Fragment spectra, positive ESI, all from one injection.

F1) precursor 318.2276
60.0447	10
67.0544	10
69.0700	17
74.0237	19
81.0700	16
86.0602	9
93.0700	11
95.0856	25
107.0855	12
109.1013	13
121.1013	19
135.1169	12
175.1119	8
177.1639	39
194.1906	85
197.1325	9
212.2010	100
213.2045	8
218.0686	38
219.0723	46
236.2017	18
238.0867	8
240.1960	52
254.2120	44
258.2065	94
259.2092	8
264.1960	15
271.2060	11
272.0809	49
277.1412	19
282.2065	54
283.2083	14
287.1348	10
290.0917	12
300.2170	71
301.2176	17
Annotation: Likely formula C16H31NO5 ([M+H]+, ion C16H32NO5+). tR 4.2 min.
Peaks:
- 60.0447 C2H6NO+
- 67.0544 C5H7+
- 69.0700 C5H9+
- 74.0237 C2H4NO2+
- 81.0700 C6H9+
- 86.0602 C4H8NO+
- 93.0700 C7H9+
- 95.0856 C7H11+
- 107.0855 C8H11+
- 109.1013 C8H13+
- 121.1013 C9H13+
- 135.1169 C10H15+
- 177.1639 C13H21+
- 194.1906 C13H24N+
- 212.2010 C13H26NO+
- 236.2017 C15H26NO+ (loss of CH6O4)
- 240.1960 C14H26NO2+ (loss of C2H6O3)
- 254.2120 C15H28NO2+ (loss of CH2O2 + H2O)
- 258.2065 C14H28NO3+ (loss of C2H4O2)
- 264.1960 C16H26NO2+ (loss of 3 H2O)
- 282.2065 C16H28NO3+ (loss of 2 H2O)
- 300.2170 C16H30NO4+ (loss of H2O)

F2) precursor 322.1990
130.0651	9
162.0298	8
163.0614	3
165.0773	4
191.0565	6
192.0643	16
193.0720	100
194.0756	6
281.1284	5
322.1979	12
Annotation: Ion formula C16H29NNaO4+; adduct and structure open. This ion alone may not settle the call. tR 4.3 min.
Peaks:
- 130.0651 C9H8N+
- 322.1979 C16H29NNaO4+ (precursor)

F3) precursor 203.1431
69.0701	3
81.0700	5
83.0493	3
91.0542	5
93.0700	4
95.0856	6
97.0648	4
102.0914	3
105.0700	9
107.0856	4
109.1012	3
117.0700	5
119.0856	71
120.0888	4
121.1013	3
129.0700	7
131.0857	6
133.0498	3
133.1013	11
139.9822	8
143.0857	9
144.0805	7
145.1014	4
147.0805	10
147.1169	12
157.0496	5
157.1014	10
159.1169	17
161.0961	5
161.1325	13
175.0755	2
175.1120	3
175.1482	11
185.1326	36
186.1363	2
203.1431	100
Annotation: Ion formula C14H19O+; adduct and structure open. tR 4.2 min.
Peaks:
- 69.0701 C5H9+
- 81.0700 C6H9+
- 83.0493 C5H7O+
- 91.0542 C7H7+
- 93.0700 C7H9+
- 95.0856 C7H11+
- 97.0648 C6H9O+
- 105.0700 C8H9+ (loss of C6H10O)
- 107.0856 C8H11+ (loss of C6H8O)
- 109.1012 C8H13+ (loss of C6H6O)
- 117.0700 C9H9+ (loss of C5H10O)
- 119.0856 C9H11+ (loss of C5H8O)
- 121.1013 C9H13+ (loss of C5H6O)
- 129.0700 C10H9+ (loss of C4H10O)
- 131.0857 C10H11+ (loss of C4H8O)
- 133.1013 C10H13+ (loss of C4H6O)
- 143.0857 C11H11+ (loss of C3H8O)
- 145.1014 C11H13+ (loss of C3H6O)
- 147.0805 C10H11O+ (loss of C4H8)
- 147.1169 C11H15+ (loss of C3H4O)
- 157.1014 C12H13+ (loss of C2H6O)
- 159.1169 C12H15+ (loss of C2H4O)
- 161.0961 C11H13O+ (loss of C3H6)
- 161.1325 C12H17+ (loss of C2H2O)
- 175.1120 C12H15O+ (loss of C2H4)
- 175.1482 C13H19+ (loss of CO)
- 185.1326 C14H17+ (loss of H2O)
- 203.1431 C14H19O+ (precursor)

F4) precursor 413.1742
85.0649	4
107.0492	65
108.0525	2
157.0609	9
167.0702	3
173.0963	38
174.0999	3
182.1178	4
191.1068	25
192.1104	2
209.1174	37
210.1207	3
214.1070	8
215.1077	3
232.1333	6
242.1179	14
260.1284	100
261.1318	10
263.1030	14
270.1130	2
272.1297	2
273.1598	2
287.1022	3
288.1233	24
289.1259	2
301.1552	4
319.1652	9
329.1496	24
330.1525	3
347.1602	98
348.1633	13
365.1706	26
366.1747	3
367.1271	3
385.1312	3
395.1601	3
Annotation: Likely formula C19H28N2O6S ([M+H]+, ion C19H29N2O6S+). Likely class: Carboxylic acids and derivatives. tR 4.2 min.
Peaks:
- 85.0649 C5H9O+
- 107.0492 C7H7O+
- 157.0609 C6H9N2O3+
- 173.0963 C12H13O+
- 191.1068 C12H15O2+
- 209.1174 C12H17O3+
- 214.1070 C10H16NO4+
- 232.1333 C14H18NO2+
- 242.1179 C15H16NO2+
- 260.1284 C15H18NO3+
- 263.1030 C13H15N2O4+
- 288.1233 C16H18NO4+
- 301.1552 C17H21N2O3+
- 319.1652 C17H23N2O4+ (loss of C2H6O2S)
- 329.1496 C18H21N2O4+ (loss of CH8O2S)
- 347.1602 C18H23N2O5+ (loss of CH6OS)
- 365.1706 C18H25N2O6+ (loss of CH4S)

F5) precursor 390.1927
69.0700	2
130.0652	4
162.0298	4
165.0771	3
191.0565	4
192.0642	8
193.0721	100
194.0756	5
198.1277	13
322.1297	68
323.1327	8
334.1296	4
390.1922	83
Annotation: Roquefortine C, C22H23N5O2, [M+H]+, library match (level 2). SMILES C=CC(C)(C)C12CC3C(O)=NC(=Cc4cnc[nH]4)C(=O)N3C1Nc1ccccc12. Compound class: Organoheterocyclic compounds > Indoles and derivatives. tR 4.3 min.
Peaks:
- 69.0700 C5H9+ (*C(C)(C)C=C)
- 130.0652 C9H8N+
- 162.0298 C7H4N3O2+
- 165.0771 C7H9N4O+
- 191.0565 C8H7N4O2+
- 193.0721 C8H9N4O2+
- 198.1277 C14H16N+
- 322.1297 C17H16N5O2+ (*C12CC3C(O)=NC(=Cc4cnc[nH]4)C(=O)N3C1Nc1ccccc12)
- 334.1296 C18H16N5O2+ (loss of C4H8)
- 390.1922 C22H24N5O2+ (precursor)

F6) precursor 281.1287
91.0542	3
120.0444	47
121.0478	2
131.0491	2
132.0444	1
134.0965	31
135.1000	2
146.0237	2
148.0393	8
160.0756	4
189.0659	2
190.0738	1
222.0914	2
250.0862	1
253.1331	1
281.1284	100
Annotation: [M+H]+ of cyclopeptine (C17H16N2O2); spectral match. CN1C(=O)c2ccccc2NC(=O)C1Cc1ccccc1. Class: Benzodiazepines. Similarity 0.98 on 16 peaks. tR 4.3 min.
Peaks:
- 91.0542 C7H7+ benzyl/tropylium
- 120.0444 C7H6NO+
- 131.0491 C9H7O+
- 132.0444 C8H6NO+
- 134.0965 C9H12N+
- 148.0393 C8H6NO2+
- 160.0756 C10H10NO+
- 189.0659 C10H9N2O2+ (*C1C(=O)Nc2ccccc2C(=O)N1C)
- 222.0914 C15H12NO+ (loss of C2H5NO)
- 250.0862 C16H12NO2+ (loss of CH5N)
- 253.1331 C16H17N2O+ (loss of CO)
- 281.1284 C17H17N2O2+ (precursor)

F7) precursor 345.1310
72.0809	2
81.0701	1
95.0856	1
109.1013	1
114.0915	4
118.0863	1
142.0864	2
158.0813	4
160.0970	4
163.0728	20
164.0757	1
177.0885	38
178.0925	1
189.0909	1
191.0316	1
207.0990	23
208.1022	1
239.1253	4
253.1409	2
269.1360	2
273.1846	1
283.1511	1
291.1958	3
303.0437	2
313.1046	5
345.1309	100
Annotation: Likely formula C17H22O6 ([M+Na]+, ion C17H22NaO6+). tR 4.2 min.
Peaks:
- 163.0728 C8H12NaO2+
- 177.0885 C9H14NaO2+
- 207.0990 C10H16NaO3+
- 313.1046 C16H18NaO5+ (loss of CH4O)
- 345.1309 C17H22NaO6+ (precursor)

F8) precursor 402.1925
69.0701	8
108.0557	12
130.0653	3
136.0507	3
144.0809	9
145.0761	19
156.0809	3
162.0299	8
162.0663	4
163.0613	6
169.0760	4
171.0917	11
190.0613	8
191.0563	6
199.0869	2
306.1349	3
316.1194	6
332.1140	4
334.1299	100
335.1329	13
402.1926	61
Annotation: Likely formula C23H23N5O2 ([M+H]+, ion C23H24N5O2+). tR 4.2 min.
Candidates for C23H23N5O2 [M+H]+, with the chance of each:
- 0.06 C=CC(C)(C)n1cnc(C=C2NC(=O)C3Cc4c([nH]c5ccccc45)CN3C2=O)c1 (in silico)
- 0.05 C=CC(C)(C)C12C=c3c(O)nc(=Cc4cnc[nH]4)c(=O)n3C1N(C)c1ccccc12 (in silico)
- 0.89 not listed
Peaks:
- 69.0701 C5H9+
- 108.0557 C5H6N3+
- 144.0809 C10H10N+
- 145.0761 C9H9N2+
- 162.0299 C7H4N3O2+
- 163.0613 C7H7N4O+
- 171.0917 C11H11N2+
- 190.0613 C9H8N3O2+
- 191.0563 C8H7N4O2+
- 316.1194 C18H14N5O+ (loss of C5H10O)
- 334.1299 C18H16N5O2+ (loss of C5H8)
- 402.1926 C23H24N5O2+ (precursor)

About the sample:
Organism listed for the study: Alternaria
Instrument: Q Exactive
Time: 3 weeks
Extract: ethyl acetate
Method: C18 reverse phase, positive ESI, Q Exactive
Material: fungal culture extract
Study: Chemical and Genetic Fungal Diversity
Keywords: LCMS, ALTERNARIA
MassIVE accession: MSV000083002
